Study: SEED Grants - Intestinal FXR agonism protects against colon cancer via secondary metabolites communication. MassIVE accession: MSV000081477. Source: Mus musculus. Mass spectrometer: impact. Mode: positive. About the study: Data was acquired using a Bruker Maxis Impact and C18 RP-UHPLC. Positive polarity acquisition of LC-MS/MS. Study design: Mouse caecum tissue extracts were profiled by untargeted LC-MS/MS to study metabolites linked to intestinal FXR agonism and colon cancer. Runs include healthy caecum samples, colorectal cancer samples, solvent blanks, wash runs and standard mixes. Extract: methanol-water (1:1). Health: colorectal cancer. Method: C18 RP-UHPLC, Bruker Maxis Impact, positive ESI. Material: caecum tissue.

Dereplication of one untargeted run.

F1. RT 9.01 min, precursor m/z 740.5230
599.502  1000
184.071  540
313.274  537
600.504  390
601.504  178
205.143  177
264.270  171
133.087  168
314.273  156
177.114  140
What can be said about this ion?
The ion is C41H75NO8P+.
Annotated peaks: 599.502 C39H67O4+ (loss of C2H8NO4P); 313.274 C19H37O3+; 205.143 C10H21O4+

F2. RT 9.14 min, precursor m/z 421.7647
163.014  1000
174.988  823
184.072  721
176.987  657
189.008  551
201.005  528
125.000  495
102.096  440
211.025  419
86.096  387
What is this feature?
No annotation.

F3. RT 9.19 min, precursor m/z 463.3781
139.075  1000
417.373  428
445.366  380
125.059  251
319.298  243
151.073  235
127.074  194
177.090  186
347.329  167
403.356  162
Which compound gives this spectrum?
The ion is C29H51O4+.
Annotated peaks: 445.366 C29H49O3+ (loss of H2O); 417.373 C28H49O2+ (loss of CH2O2); 403.356 C27H47O2+ (loss of C2H4O2); 347.329 C24H43O+ (loss of C5H8O3); 319.298 C22H39O+ (loss of C7H12O3); 177.090 C11H13O2+; 139.075 C8H11O2+; 127.074 C7H11O2+; 125.059 C7H9O2+
